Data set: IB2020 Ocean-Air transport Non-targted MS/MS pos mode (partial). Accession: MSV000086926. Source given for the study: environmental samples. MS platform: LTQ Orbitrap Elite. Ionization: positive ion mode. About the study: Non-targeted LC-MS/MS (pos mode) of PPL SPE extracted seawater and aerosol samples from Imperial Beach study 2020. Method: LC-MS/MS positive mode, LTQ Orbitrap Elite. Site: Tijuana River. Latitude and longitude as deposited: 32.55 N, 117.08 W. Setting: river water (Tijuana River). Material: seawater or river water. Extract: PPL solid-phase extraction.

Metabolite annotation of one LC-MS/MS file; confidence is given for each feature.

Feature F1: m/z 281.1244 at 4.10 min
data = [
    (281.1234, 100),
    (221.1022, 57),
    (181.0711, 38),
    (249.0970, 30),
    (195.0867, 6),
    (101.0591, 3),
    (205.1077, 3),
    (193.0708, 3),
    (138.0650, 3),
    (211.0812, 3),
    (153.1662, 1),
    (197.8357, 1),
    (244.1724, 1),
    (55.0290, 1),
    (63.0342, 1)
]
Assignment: Assigned ions: 221.1022 C10H13N4O2+, 181.0711 C7H9N4O2+. C12H17N4O4+; most likely C12H16N4O4 as [M+H]+. No structure assigned. Likely class: Imidazopyrimidines.
Ranked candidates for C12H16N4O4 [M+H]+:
methyl 4-(3,7-dimethyl-2,6-dioxopurin-1-yl)butanoate, COC(=O)CCCn1c(=O)c2c(ncn2C)n(C)c1=O (in silico): 22%
other: 78%

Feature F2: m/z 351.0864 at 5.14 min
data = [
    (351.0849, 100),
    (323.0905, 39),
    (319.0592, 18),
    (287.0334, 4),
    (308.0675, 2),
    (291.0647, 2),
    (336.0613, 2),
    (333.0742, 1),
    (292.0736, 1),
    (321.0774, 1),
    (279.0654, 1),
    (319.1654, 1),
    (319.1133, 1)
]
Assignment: Main product ions: 323.0905 C19H15O5+, 319.0592 C19H11O5+, 291.0647 C18H11O4+. Ion formula C20H15O6+; adduct and structure open.

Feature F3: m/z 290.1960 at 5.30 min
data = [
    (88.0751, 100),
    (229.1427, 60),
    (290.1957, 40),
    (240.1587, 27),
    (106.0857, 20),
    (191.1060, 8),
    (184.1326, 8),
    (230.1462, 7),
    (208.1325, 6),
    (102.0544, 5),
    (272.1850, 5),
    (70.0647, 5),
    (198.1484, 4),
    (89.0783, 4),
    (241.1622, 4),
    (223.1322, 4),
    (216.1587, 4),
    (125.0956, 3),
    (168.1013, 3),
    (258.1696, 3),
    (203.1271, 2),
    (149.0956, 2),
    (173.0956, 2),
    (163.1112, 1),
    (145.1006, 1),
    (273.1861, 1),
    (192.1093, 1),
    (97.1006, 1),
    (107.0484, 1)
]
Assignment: Peaks explained: 229.1427 C12H21O4+, 88.0751 C4H10NO+. C14H28NO5+; most likely C14H27NO5 as [M+H]+. No structure assigned.
Ranked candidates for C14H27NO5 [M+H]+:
O=C(O)CCCCCCCCC(=O)OCCNCCO (in silico): 7%
10-[bis(2-hydroxyethyl)amino]-10-oxodecanoic acid, O=C(O)CCCCCCCCC(=O)N(CCO)CCO (in silico): 5%
other: 88%

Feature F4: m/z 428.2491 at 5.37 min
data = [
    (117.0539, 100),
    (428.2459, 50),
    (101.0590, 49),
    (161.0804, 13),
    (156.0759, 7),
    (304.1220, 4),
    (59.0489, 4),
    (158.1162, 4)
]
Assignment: Fragment formulas: 117.0539 C5H9O3+, 101.0590 C5H9O2+. C18H38NO10+; most likely C18H34O10 as [M+NH4]+. No structure assigned.
Ranked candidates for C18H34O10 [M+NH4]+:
COC(=O)COCCOCCOCCOCCOCCOCCOCC(C)=O (in silico): 7%
CCOC(=O)CCOCCOCCOCCOCCOCCOCC(=O)OC: 6%
other: 87%

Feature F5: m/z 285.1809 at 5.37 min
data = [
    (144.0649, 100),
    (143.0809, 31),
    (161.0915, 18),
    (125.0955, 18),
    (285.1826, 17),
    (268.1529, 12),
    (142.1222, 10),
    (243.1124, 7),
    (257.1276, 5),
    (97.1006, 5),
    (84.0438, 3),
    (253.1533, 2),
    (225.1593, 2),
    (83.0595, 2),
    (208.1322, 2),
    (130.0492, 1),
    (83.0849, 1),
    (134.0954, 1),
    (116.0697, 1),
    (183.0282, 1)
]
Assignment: Assigned ions: 161.0915 C6H13N2O3+, 144.0649 C6H10NO3+, 143.0809 C6H11N2O2+. C14H25N2O4+; most likely C14H24N2O4 as [M+H]+. No structure assigned.
Ranked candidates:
CCCCCC=CC(=O)NC(CCC(N)=O)C(=O)OC as [M+H]+ (in silico): 15%
CCCCCC(O)CC(=O)NC(CCC(N)=O)C(=O)OC as [M+H-H2O]+ (in silico): 5%
other: 80%

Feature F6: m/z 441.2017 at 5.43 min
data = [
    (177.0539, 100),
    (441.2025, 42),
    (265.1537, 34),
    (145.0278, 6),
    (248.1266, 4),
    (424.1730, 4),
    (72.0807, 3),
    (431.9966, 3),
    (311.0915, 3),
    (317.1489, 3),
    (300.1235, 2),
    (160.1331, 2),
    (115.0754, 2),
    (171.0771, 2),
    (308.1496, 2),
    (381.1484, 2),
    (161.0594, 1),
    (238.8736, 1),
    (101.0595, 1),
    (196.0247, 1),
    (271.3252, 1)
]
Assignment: C24H29N2O6+; most likely C24H28N2O6 as [M+H]+. No structure assigned.
Ranked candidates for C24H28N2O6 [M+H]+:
Diferuloyl putrescine, COc1cc(C=CC(=O)NCCCCNC(=O)C=Cc2ccc(O)c(OC)c2)ccc1O: 30%
COc1cc(C=CC(=O)N(CCCCN)C(=O)C=Cc2ccc(O)c(OC)c2)ccc1O: 10%
COc1cc(C=CC(=O)NCCCCCNC(=O)C=Cc2ccc(O)c(O)c2)ccc1O (in silico): 3%
other: 57%

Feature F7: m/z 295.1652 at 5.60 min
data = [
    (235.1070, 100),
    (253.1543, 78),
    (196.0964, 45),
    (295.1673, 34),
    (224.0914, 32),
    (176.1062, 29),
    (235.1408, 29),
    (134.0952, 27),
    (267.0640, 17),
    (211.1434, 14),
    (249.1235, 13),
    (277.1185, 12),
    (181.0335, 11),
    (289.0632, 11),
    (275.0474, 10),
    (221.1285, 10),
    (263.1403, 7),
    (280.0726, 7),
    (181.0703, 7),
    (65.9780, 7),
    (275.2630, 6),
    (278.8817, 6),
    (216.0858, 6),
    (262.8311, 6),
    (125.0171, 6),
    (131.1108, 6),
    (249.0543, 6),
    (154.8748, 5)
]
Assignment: Fragments: 253.1543 C13H21N2O3+, 235.1070 C12H15N2O3+, 196.0964 C10H14NO3+. Ion formula C15H23N2O4+; adduct and structure open.

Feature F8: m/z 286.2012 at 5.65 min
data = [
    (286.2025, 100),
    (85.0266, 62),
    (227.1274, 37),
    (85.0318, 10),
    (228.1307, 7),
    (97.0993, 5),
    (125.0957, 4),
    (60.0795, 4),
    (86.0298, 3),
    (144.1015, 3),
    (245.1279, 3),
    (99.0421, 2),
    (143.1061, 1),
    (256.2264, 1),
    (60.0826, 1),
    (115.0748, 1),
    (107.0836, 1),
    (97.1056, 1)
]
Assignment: Main product ions: 227.1274 C12H19O4+, 144.1015 C7H14NO2+, 125.0957 C8H13O+. Lipid: CAR 8:1 (C15H27NO4, [M+H]+).

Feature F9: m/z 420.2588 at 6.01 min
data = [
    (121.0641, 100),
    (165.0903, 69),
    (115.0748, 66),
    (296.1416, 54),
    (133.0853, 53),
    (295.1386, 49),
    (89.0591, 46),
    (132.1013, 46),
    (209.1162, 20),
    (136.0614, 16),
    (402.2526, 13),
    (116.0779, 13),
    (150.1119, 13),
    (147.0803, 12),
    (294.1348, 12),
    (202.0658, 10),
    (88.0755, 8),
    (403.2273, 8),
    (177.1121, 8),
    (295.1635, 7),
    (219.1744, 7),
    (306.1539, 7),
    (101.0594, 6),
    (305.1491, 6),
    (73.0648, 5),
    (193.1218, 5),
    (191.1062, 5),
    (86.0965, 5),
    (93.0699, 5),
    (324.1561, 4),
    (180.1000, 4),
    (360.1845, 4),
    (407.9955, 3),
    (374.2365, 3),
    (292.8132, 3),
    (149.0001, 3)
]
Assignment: Peaks explained: 165.0903 C10H13O2+, 121.0641 C8H9O+. Ion formula C20H38NO8+; adduct and structure open.

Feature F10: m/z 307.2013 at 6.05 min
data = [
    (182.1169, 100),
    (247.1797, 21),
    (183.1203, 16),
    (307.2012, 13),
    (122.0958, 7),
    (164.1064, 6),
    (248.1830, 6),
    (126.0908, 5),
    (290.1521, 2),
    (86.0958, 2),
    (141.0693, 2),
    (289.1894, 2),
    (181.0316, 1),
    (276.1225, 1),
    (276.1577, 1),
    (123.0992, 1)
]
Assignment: Peaks explained: 247.1797 C15H23N2O+, 182.1169 C10H16NO2+, 164.1064 C10H14NO+, 126.0908 C7H12NO+, 122.0958 C8H12N+. C17H27N2O3+; most likely C17H26N2O3 as [M+H]+. No structure assigned.

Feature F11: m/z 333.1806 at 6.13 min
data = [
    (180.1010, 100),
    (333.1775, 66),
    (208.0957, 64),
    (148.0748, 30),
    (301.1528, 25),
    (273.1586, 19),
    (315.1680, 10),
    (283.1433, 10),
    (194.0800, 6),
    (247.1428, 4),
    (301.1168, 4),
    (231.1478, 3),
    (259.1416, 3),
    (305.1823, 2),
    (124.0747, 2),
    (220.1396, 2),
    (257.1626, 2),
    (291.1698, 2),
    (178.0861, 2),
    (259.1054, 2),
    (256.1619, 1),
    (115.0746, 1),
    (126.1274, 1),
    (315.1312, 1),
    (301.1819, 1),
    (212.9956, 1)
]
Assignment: Main product ions: 208.0957 C11H14NO3+, 180.1010 C10H14NO2+, 148.0748 C9H10NO+. Ion formula C18H25N2O4+; adduct and structure open.

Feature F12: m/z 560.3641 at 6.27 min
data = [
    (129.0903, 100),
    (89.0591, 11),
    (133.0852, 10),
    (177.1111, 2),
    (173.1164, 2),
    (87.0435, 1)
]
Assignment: C25H54NO12+; most likely C25H50O12 as [M+NH4]+. No structure assigned.
Ranked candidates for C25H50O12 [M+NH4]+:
CCC(C)C(=O)OCCOCCOCCOCCOCCOCCOCCOCCOCCOCCO: 19%
CCCCC(=O)OCCOCCOCCOCCOCCOCCOCCOCCOCCOCCO (in silico): 7%
CC(C)CC(=O)OCCOCCOCCOCCOCCOCCOCCOCCOCCOCCO (in silico): 5%
other: 69%

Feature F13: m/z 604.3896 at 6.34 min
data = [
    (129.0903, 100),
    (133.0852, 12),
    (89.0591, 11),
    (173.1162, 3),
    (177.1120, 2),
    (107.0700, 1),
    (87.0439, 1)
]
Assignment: Fragment formulas: 133.0852 C6H13O3+, 129.0903 C7H13O2+, 89.0591 C4H9O2+. C27H58NO13+; most likely C27H54O13 as [M+NH4]+. No structure assigned.
Ranked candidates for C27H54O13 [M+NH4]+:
CCC(C)C(=O)OCCOCCOCCOCCOCCOCCOCCOCCOCCOCCOCCO: 23%
CC(C)CC(=O)OCCOCCOCCOCCOCCOCCOCCOCCOCCOCCOCCO (in silico): 6%
CCCCC(=O)OCCOCCOCCOCCOCCOCCOCCOCCOCCOCCOCCO (in silico): 5%
other: 66%

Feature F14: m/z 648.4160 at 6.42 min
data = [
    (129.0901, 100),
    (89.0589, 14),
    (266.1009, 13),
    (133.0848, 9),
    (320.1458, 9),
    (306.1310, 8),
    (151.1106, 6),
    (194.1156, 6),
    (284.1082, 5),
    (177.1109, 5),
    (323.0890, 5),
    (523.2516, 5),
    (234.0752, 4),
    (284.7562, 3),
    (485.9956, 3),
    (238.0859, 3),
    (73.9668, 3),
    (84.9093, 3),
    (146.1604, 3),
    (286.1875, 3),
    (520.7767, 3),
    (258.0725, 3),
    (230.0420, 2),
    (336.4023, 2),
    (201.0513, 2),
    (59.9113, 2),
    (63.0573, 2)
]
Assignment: Fragment formulas: 129.0901 C7H13O2+, 89.0589 C4H9O2+. C29H62NO14+; most likely C29H58O14 as [M+NH4]+. No structure assigned.
Ranked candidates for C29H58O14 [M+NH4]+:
CCC(C)C(=O)OCCOCCOCCOCCOCCOCCOCCOCCOCCOCCOCCOCCO: 18%
CC(C)CC(=O)OCCOCCOCCOCCOCCOCCOCCOCCOCCOCCOCCOCCO (in silico): 6%
CCCCC(=O)OCCOCCOCCOCCOCCOCCOCCOCCOCCOCCOCCOCCO (in silico): 5%
other: 71%

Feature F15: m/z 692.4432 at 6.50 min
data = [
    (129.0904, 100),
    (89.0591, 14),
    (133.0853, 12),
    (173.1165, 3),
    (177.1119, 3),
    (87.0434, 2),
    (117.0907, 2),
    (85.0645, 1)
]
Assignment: Fragments: 133.0853 C6H13O3+, 129.0904 C7H13O2+, 89.0591 C4H9O2+. C31H66NO15+; most likely C31H62O15 as [M+NH4]+. No structure assigned.
Ranked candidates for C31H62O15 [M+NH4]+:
CCC(C)C(=O)OCCOCCOCCOCCOCCOCCOCCOCCOCCOCCOCCOCCOCCO (in silico): 5%
CCCCC(=O)OCCOCCOCCOCCOCCOCCOCCOCCOCCOCCOCCOCCOCCO (in silico): 4%
CC(C)CC(=O)OCCOCCOCCOCCOCCOCCOCCOCCOCCOCCOCCOCCOCCO (in silico): 3%
other: 88%

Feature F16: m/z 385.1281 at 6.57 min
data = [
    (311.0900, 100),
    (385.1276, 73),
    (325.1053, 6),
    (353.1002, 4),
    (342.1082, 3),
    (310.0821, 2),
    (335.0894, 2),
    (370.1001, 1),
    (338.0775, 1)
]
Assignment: Fragments: 325.1053 C19H17O5+, 311.0900 C18H15O5+. C21H21O7+; most likely C21H20O7 as [M+H]+. No structure assigned.

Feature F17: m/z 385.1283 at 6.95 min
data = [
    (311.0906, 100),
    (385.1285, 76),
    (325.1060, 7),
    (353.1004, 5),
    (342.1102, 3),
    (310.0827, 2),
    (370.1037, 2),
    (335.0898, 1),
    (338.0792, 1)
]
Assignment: Main product ions: 353.1004 C20H17O6+, 325.1060 C19H17O5+, 311.0906 C18H15O5+. C21H21O7+; most likely C21H20O7 as [M+H]+. No structure assigned.

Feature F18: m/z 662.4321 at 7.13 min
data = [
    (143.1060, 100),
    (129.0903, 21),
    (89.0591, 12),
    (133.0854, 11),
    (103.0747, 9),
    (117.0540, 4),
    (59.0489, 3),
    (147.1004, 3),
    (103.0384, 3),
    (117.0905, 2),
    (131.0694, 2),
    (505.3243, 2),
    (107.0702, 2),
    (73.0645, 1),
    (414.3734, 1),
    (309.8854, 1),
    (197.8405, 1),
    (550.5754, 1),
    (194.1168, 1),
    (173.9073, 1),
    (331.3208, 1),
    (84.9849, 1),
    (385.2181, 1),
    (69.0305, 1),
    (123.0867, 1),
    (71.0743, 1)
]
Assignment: Fragment formulas: 143.1060 C8H15O2+, 133.0854 C6H13O3+, 129.0903 C7H13O2+, 89.0591 C4H9O2+. C30H64NO14+; most likely C30H60O14 as [M+NH4]+. No structure assigned.
Ranked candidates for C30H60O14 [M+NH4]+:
CCCCCC(=O)OCCOCCOCCOCCOCCOCCOCCOCCOCCOCCOCCOCCO: 12%
C=CCOCCOCCOCCOCCOCCOCCOCCOCCOCCOCCOCCOCCOCCOC: 4%
COCCOCCOCCOCCOCCOCCOCCOCCOCCOCCOCCOCCC(=O)OC(C)(C)C: 4%
other: 80%
